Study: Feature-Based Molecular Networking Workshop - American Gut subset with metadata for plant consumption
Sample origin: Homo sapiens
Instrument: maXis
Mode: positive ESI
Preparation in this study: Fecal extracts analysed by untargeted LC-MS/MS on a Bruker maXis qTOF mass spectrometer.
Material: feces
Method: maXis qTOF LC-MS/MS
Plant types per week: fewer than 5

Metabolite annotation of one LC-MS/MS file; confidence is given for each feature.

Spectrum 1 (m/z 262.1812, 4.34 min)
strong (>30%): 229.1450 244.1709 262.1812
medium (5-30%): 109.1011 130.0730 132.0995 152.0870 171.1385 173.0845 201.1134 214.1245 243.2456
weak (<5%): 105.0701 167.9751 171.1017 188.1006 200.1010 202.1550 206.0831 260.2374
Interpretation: The ion is C16H24NO2+.
Peak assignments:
105.0701 C8H9+
109.1011 C8H13+
171.1385 C10H19O2+ loss of C6H5N
214.1245 C14H16NO+ loss of C2H8O
244.1709 C16H22NO+ loss of H2O
262.1812 C16H24NO2+ (precursor)

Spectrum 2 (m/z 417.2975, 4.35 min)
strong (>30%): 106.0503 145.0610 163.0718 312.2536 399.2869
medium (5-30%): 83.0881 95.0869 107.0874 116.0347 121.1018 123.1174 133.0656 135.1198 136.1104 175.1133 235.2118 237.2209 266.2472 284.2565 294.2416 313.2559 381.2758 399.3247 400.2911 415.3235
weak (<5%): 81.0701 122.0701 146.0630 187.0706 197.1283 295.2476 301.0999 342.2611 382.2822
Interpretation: Likely formula C21H40N2O6 ([M+H]+, ion C21H41N2O6+).
Peak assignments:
81.0701 C6H9+
95.0869 C7H11+
106.0503 C3H8NO3+
116.0347 C4H6NO3+
121.1018 C9H13+
123.1174 C9H15+
133.0656 C9H9O+
145.0610 C5H9N2O3+
163.0718 C5H11N2O4+
175.1133 C12H15O+
312.2536 C18H34NO3+
381.2758 C21H37N2O4+ loss of 2 H2O
399.2869 C21H39N2O5+ loss of H2O
Chance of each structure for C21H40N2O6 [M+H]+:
CCCCCCCCCCCCCC(O)CC(=O)NCC(=O)NC(CO)C(=O)O (in silico): 0.15
CC(C)CCCCCCCCCCC(O)CC(=O)NCC(=O)NC(CO)C(=O)O (in silico): 0.06
other: 0.79

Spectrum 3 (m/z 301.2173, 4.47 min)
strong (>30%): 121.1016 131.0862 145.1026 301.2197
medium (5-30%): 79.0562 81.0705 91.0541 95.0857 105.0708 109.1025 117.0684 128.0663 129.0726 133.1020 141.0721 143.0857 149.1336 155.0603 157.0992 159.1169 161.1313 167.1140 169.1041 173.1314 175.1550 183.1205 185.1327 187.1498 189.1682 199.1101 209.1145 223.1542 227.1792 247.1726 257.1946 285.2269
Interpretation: The ion is C20H29O2+.
Peak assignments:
81.0705 C6H9+
91.0541 C7H7+
95.0857 C7H11+
105.0708 C8H9+
109.1025 C8H13+
121.1016 C9H13+
131.0862 C10H11+
133.1020 C10H13+
143.0857 C11H11+
145.1026 C11H13+
149.1336 C11H17+
159.1169 C12H15+
185.1327 C14H17+
187.1498 C14H19+
301.2197 C20H29O2+ (precursor)

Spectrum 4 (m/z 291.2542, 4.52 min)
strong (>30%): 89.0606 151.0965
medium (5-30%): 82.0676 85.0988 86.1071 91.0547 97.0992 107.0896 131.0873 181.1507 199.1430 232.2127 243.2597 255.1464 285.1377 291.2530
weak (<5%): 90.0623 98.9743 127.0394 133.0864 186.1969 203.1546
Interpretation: Likely formula C16H34O4 ([M+H]+, ion C16H35O4+). Class: Organooxygen compounds.
Peak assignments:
91.0547 C7H7+
151.0965 C6H15O4+
291.2530 C16H35O4+ (precursor)
Chance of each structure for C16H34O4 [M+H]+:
2-[2-(2-decoxyethoxy)ethoxy]ethanol, CCCCCCCCCCOCCOCCOCCO: 0.44
2-[2-[2-(3-methylnonoxy)ethoxy]ethoxy]ethanol, CCCCCCC(C)CCOCCOCCOCCO: 0.04
2-[2-[2-(2-methylnonoxy)ethoxy]ethoxy]ethanol, CCCCCCCC(C)COCCOCCOCCO: 0.03
2-[2-[2-(7-methylnonoxy)ethoxy]ethoxy]ethanol, CCC(C)CCCCCCOCCOCCOCCO: 0.03
other: 0.46

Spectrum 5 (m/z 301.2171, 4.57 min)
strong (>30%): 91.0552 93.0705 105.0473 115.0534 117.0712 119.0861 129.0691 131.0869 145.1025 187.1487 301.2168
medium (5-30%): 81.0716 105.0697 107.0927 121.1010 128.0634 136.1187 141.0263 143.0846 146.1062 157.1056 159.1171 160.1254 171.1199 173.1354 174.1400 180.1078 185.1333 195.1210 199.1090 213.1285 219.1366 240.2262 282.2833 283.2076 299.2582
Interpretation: The ion is C20H29O2+.
Peak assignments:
91.0552 C7H7+
93.0705 C7H9+
105.0697 C8H9+
117.0712 C9H9+
119.0861 C9H11+
121.1010 C9H13+
128.0634 C10H8+•
131.0869 C10H11+
145.1025 C11H13+
159.1171 C12H15+
160.1254 C12H16+•
185.1333 C14H17+
187.1487 C14H19+
213.1285 C15H17O+ loss of C5H12O
283.2076 C20H27O+ loss of H2O
301.2168 C20H29O2+ (precursor)

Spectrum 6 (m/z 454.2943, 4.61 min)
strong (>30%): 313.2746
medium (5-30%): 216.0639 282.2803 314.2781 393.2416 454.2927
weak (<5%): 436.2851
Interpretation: Level 3: LPE 16:0 | C21H44NO7P | [M+H]+. Branching and the place of the chain on the backbone are not determined.
Peak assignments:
216.0639 C5H15NO6P+
282.2803 C18H36NO+
313.2746 C19H37O3+
393.2416 C19H38O6P+ loss of C2H7NO
436.2851 C21H43NO6P+ loss of H2O
454.2927 C21H45NO7P+ (precursor)

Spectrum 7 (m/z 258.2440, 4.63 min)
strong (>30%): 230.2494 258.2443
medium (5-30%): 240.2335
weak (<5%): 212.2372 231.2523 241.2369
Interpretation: Likely formula C15H31NO2 ([M+H]+, ion C15H32NO2+).
Peak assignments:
212.2372 C14H30N+ loss of CH2O2
230.2494 C14H32NO+ loss of CO
240.2335 C15H30NO+ loss of H2O
258.2443 C15H32NO2+ (precursor)

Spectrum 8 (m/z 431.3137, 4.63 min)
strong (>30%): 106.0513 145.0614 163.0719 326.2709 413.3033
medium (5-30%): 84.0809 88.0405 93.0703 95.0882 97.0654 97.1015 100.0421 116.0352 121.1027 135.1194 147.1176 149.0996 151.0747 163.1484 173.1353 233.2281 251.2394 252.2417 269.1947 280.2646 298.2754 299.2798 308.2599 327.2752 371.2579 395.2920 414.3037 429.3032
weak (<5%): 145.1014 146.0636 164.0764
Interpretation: Likely formula C22H42N2O6 ([M+H]+, ion C22H43N2O6+). Class: Carboxylic acids and derivatives.
Peak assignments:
84.0809 C5H10N+
88.0405 C3H6NO2+
93.0703 C7H9+
97.0654 C6H9O+
97.1015 C7H13+
106.0513 C3H8NO3+
116.0352 C4H6NO3+
121.1027 C9H13+
145.0614 C5H9N2O3+
145.1014 C11H13+
147.1176 C11H15+
163.0719 C5H11N2O4+
163.1484 C12H19+
233.2281 C17H29+
251.2394 C17H31O+
280.2646 C18H34NO+
298.2754 C18H36NO2+
308.2599 C19H34NO2+
326.2709 C19H36NO3+
371.2579 C19H35N2O5+ loss of C3H8O
395.2920 C22H39N2O4+ loss of 2 H2O
413.3033 C22H41N2O5+ loss of H2O
Chance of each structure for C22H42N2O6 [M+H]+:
N-3-hydroxy-13-methyl-hexadecanoyl glycyl-serine, CC(C)CCCCCCCCCCCC(O)CC(=O)NCC(=O)NC(CO)C(=O)O: 0.46
CCCCCCCCCCCCCCC(O)CC(=O)NCC(=O)NC(CO)C(=O)O (in silico): 0.04
other: 0.50
